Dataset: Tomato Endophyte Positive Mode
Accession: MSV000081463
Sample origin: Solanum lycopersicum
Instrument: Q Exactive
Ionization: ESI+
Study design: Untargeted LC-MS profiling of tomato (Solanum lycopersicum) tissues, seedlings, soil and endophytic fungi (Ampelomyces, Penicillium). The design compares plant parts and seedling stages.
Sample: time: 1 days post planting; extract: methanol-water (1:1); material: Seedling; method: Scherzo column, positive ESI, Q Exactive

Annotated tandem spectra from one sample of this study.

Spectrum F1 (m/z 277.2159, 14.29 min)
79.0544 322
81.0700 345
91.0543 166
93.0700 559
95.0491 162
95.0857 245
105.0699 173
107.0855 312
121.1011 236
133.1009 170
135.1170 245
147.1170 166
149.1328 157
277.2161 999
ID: The ion is C18H29O2+.
Fragment ions: m/z 277.2161 C18H29O2+ (precursor); m/z 149.1328 C11H17+ (C7H12O2 lost); m/z 147.1170 C11H15+ (C7H14O2 lost); m/z 135.1170 C10H15+ (C8H14O2 lost); m/z 133.1009 C10H13+ (C8H16O2 lost); m/z 121.1011 C9H13+ (C9H16O2 lost); m/z 107.0855 C8H11+ (C10H18O2 lost); m/z 105.0699 C8H9+ (C10H20O2 lost); m/z 95.0857 C7H11+ (C11H18O2 lost); m/z 95.0491 C6H7O+ (C12H22O lost); m/z 93.0700 C7H9+ (C11H20O2 lost); m/z 91.0543 C7H7+ (C11H22O2 lost); m/z 81.0700 C6H9+ (C12H20O2 lost); m/z 79.0544 C6H7+ (C12H22O2 lost)

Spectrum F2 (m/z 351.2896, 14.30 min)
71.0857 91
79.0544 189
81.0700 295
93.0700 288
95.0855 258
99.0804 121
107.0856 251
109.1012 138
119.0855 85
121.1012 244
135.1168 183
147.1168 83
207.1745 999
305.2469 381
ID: Level 3: related to the [M+H]+ ion of 3,7,11,15-tetramethylhexadeca-1,6,10,14-tetraene-3,5,9-triol, C=CC(C)(O)CC(O)C=C(C)CC(O)C=C(C)CCC=C(C)C, with +C2H4 (+28.0313 Da). That gives C22H38O3 ([M+H]+). The link is tentative.
Fragment ions: m/z 305.2469 C20H33O2+ (C2H6O lost); m/z 207.1745 C14H23O+ (C8H16O2 lost); m/z 147.1168 C11H15+; m/z 135.1168 C10H15+; m/z 121.1012 C9H13+; m/z 119.0855 C9H11+; m/z 109.1012 C8H13+; m/z 107.0856 C8H11+; m/z 99.0804 C6H11O+; m/z 95.0855 C7H11+; m/z 93.0700 C7H9+; m/z 81.0700 C6H9+; m/z 79.0544 C6H7+; m/z 71.0857 C5H11+

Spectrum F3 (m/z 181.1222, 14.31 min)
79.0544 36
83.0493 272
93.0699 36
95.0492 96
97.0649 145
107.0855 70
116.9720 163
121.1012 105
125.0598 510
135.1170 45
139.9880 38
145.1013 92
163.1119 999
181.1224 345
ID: C11H17O2+; most likely C11H16O2 as [M+H]+. No structure assigned.
Structure candidates for C11H16O2 [M+H]+, most likely first: 3-methyl-1-(7-oxabicyclo[2.2.1]heptan-2-yl)but-2-en-1-one, CC(C)=CC(=O)C1CC2CCC1O2 (0.10); 2,2-dimethyl-5,6,7,8-tetrahydro-3H-chromen-4-one, CC1(C)CC(=O)C2=C(CCCC2)O1 (0.06); CC(C)=CC(=O)CC1CCCC1=O (in silico) (0.03); something else (0.81)
Fragment ions: m/z 181.1224 C11H17O2+ (precursor); m/z 163.1119 C11H15O+ (H2O lost); m/z 145.1013 C11H13+ (2 H2O lost); m/z 135.1170 C10H15+ (CH2O2 lost); m/z 125.0598 C7H9O2+ (C4H8 lost); m/z 121.1012 C9H13+ (C2H4O2 lost); m/z 107.0855 C8H11+ (C3H6O2 lost); m/z 97.0649 C6H9O+ (C5H8O lost); m/z 95.0492 C6H7O+ (C5H10O lost); m/z 83.0493 C5H7O+ (C6H10O lost)

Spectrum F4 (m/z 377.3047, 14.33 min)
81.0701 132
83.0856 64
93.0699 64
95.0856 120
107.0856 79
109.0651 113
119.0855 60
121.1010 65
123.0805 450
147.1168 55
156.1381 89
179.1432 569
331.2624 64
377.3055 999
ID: The ion is C24H41O3+. Class: Fatty Acyls.
Fragment ions: m/z 377.3055 C24H41O3+ (precursor); m/z 331.2624 C22H35O2+ (C2H6O lost); m/z 179.1432 C12H19O+ (C12H22O2 lost); m/z 147.1168 C11H15+; m/z 123.0805 C8H11O+; m/z 121.1010 C9H13+; m/z 119.0855 C9H11+; m/z 109.0651 C7H9O+; m/z 107.0856 C8H11+; m/z 95.0856 C7H11+; m/z 93.0699 C7H9+; m/z 83.0856 C6H11+; m/z 81.0701 C6H9+

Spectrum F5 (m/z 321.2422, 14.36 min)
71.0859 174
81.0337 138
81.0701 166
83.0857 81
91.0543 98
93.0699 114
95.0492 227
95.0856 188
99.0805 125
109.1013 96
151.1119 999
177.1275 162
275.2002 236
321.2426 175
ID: C20H33O3+; most likely C20H32O3 as [M+H]+. No structure assigned.
Fragment ions: m/z 321.2426 C20H33O3+ (precursor); m/z 275.2002 C18H27O2+ (C2H6O lost); m/z 177.1275 C12H17O+ (C8H16O2 lost); m/z 151.1119 C10H15O+ (C10H18O2 lost); m/z 109.1013 C8H13+; m/z 99.0805 C6H11O+; m/z 95.0856 C7H11+; m/z 95.0492 C6H7O+; m/z 93.0699 C7H9+; m/z 91.0543 C7H7+; m/z 83.0857 C6H11+; m/z 81.0701 C6H9+; m/z 81.0337 C5H5O+; m/z 71.0859 C5H11+

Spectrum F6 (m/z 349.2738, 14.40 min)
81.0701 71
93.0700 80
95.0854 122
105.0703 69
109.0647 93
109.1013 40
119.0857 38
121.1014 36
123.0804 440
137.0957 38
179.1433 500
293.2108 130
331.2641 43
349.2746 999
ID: C22H37O3+; most likely C22H36O3 as [M+H]+. No structure assigned.
Structure candidates for C22H36O3 [M+H]+, most likely first: 12,15-Epoxy-13,14-dimethyleicosa-10,12,14-trienoic acid, CCCCCc1oc(C=CCCCCCCCCC(=O)O)c(C)c1C (0.27); something else (0.73)
Fragment ions: m/z 349.2746 C22H37O3+ (precursor); m/z 331.2641 C22H35O2+ (H2O lost); m/z 293.2108 C18H29O3+ (C4H8 lost); m/z 179.1433 C12H19O+ (C10H18O2 lost); m/z 137.0957 C9H13O+; m/z 123.0804 C8H11O+; m/z 121.1014 C9H13+; m/z 119.0857 C9H11+; m/z 109.1013 C8H13+; m/z 109.0647 C7H9O+; m/z 105.0703 C8H9+; m/z 95.0854 C7H11+; m/z 93.0700 C7H9+; m/z 81.0701 C6H9+

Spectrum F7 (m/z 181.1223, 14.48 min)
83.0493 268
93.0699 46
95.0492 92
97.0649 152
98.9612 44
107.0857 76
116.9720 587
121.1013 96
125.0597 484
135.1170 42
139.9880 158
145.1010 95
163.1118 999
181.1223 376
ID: C11H17O2+; most likely C11H16O2 as [M+H]+. No structure assigned.
Structure candidates for C11H16O2 [M+H]+, most likely first: 3-methyl-1-(7-oxabicyclo[2.2.1]heptan-2-yl)but-2-en-1-one, CC(C)=CC(=O)C1CC2CCC1O2 (0.10); 2,2-dimethyl-5,6,7,8-tetrahydro-3H-chromen-4-one, CC1(C)CC(=O)C2=C(CCCC2)O1 (0.06); CC(C)=CC(=O)CC1CCCC1=O (in silico) (0.03); something else (0.81)
Fragment ions: m/z 181.1223 C11H17O2+ (precursor); m/z 163.1118 C11H15O+ (H2O lost); m/z 145.1010 C11H13+ (2 H2O lost); m/z 135.1170 C10H15+ (CH2O2 lost); m/z 125.0597 C7H9O2+ (C4H8 lost); m/z 121.1013 C9H13+ (C2H4O2 lost); m/z 107.0857 C8H11+ (C3H6O2 lost); m/z 97.0649 C6H9O+ (C5H8O lost); m/z 95.0492 C6H7O+ (C5H10O lost); m/z 93.0699 C7H9+ (C4H8O2 lost); m/z 83.0493 C5H7O+ (C6H10O lost)

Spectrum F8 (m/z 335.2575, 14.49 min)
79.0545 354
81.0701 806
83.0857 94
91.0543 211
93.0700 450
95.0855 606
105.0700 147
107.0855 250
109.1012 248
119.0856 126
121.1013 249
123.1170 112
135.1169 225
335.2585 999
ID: The ion is C21H35O3+.
Fragment ions: m/z 335.2585 C21H35O3+ (precursor); m/z 135.1169 C10H15+; m/z 123.1170 C9H15+; m/z 121.1013 C9H13+; m/z 119.0856 C9H11+; m/z 109.1012 C8H13+; m/z 107.0855 C8H11+; m/z 105.0700 C8H9+; m/z 95.0855 C7H11+; m/z 93.0700 C7H9+; m/z 91.0543 C7H7+; m/z 83.0857 C6H11+; m/z 81.0701 C6H9+; m/z 79.0545 C6H7+
